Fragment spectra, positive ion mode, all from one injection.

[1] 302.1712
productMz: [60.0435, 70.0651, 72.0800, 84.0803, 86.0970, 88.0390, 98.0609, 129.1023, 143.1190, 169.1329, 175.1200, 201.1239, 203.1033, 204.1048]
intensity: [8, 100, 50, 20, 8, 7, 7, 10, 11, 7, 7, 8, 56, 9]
assignment: ["C2H6NO+", "C4H8N+", "C4H10N+", "C5H10N+", "C5H12N+", "C3H6NO2+", "C5H8NO+", "C6H13N2O+", "C7H15N2O+", "C9H17N2O+", null, "C9H17N2O3+", "C8H15N2O4+", null]
-> Ion C13H24N3O5+, likely [M+H]+ of C13H23N3O5; structure open. Retention 198 s.

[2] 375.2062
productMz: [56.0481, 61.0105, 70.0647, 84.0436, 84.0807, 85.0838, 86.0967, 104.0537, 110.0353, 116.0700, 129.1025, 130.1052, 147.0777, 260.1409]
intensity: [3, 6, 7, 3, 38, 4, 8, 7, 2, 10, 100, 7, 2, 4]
assignment: [null, "C2H5S+", "C4H8N+", null, "C5H10N+", null, "C5H12N+", "C4H10NS+", null, "C5H10NO2+", "C6H13N2O+", null, null, null]
-> Ion C16H31N4O4S+, likely [M+H]+ of C16H30N4O4S; structure open. Retention 210 s.
Chance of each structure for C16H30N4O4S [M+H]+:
  Met-Lys-Pro, CSCCC(N)C(=O)NC(CCCCN)C(=O)N1CCCC1C(=O)O: 0.47
  Lys-Met-Pro, CSCCC(NC(=O)C(N)CCCCN)C(=O)N1CCCC1C(=O)O: 0.04
  other: 0.49

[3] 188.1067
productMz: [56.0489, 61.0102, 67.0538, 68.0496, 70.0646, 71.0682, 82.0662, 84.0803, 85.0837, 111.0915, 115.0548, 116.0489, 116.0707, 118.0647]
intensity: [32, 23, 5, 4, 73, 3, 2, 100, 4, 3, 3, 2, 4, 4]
assignment: ["C3H6N+", null, "C5H7+", null, "C4H8N+", null, null, "C5H10N+", null, null, null, null, null, null]
-> Formula only (level 4): C12H13NO, [M+H]+. Retention 209 s.

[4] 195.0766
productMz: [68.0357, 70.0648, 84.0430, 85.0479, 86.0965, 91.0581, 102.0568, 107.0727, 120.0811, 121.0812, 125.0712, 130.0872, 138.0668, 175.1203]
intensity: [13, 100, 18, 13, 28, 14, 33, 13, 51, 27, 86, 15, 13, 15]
assignment: [null, "C4H8N+", null, null, null, null, null, "C7H9N+•", "C8H10N+", null, "C6H9N2O+", null, "C8H10O2+•", null]
-> Composition C9H11N2O3+; not identified further. Retention 198 s.

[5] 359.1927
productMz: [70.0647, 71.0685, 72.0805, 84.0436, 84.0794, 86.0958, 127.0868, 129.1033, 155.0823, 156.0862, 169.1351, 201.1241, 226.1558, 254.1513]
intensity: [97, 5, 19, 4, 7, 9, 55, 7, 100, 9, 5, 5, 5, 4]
assignment: ["C4H8N+", null, "C4H10N+", null, null, "C5H12N+", "C6H11N2O+", null, "C7H11N2O2+", null, null, "C9H17N2O3+", "C11H20N3O2+", null]
-> Ion C15H27N4O6+, likely [M+H]+ of C15H26N4O6; structure open. Retention 210 s.
Chance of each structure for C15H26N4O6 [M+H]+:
  CC(C)C(NC(=O)C1CCCN1C(=O)CN)C(=O)NC(CO)C(=O)O (in silico): 0.19
  other: 0.81

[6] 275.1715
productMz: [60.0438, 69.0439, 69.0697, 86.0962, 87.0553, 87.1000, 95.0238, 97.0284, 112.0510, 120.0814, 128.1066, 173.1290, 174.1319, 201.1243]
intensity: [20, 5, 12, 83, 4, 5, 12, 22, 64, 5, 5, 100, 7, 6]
assignment: ["C2H6NO+", "C3H5N2+", "C5H9+", "C5H12N+", null, null, "C4H3N2O+", "C5H5O2+", "C4H6N3O+", "C8H10N+", "C7H14NO+", "C8H17N2O2+", null, "C9H17N2O3+"]
-> Ion C11H23N4O4+, likely [M+H]+ of C11H22N4O4; structure open. Class: Carboxylic acids and derivatives. Retention 205 s.
Chance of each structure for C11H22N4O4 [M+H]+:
  CC(C)CC(NC(=O)C(N)CO)C(=O)NCC(N)=O: 0.16
  CCC(C)C(NC(=O)C(N)CO)C(=O)NCC(N)=O (in silico): 0.16
  other: 0.68

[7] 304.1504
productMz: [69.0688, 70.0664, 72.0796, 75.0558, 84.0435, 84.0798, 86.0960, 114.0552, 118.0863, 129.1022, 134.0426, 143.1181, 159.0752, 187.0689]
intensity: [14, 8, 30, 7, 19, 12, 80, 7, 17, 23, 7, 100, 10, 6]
assignment: [null, null, null, "C2H7N2O+", "C4H6NO+", "C5H10N+", "C5H12N+", "C5H8NO2+", "C5H12NO2+", "C6H13N2O+", null, "C7H15N2O+", null, null]
-> Ion C12H22N3O6+, likely [M+H]+ of C12H21N3O6; structure open. Retention 204 s.
Chance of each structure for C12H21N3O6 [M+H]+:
  Gly-Ile-Asp, CCC(C)C(NC(=O)CN)C(=O)NC(CC(=O)O)C(=O)O: 0.09
  Gly-Leu-Asp, CC(C)CC(NC(=O)CN)C(=O)NC(CC(=O)O)C(=O)O: 0.04
  other: 0.87

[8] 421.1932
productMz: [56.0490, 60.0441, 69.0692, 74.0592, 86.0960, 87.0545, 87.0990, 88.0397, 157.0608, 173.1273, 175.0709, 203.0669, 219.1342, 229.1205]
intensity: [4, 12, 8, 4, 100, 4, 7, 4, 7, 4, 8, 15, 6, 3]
assignment: [null, "C2H6NO+", "C5H9+", null, "C5H12N+", "C3H7N2O+", null, null, "C6H9N2O3+", null, "C6H11N2O4+", "C7H11N2O5+", "C9H19N2O4+", null]
-> Ion C16H29N4O9+, likely [M+H]+ of C16H28N4O9; structure open. Retention 198 s.
Chance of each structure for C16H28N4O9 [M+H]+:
  CCC(C)C(NC(=O)C(CO)NC(=O)C(N)CC(=O)O)C(=O)NC(CO)C(=O)O (in silico): 0.06
  CCC(C)C(NC(=O)C(CC(=O)O)NC(=O)C(N)CO)C(=O)NC(CO)C(=O)O (in silico): 0.04
  other: 0.90

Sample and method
Species: Pseudomonas aeruginosa
MS platform: timsTOF Pro
Time: grown to OD600 about 2
Material: bacterial cell pellet
Extract: methanol
Medium: LB medium
Strain: isolate F2030
Method: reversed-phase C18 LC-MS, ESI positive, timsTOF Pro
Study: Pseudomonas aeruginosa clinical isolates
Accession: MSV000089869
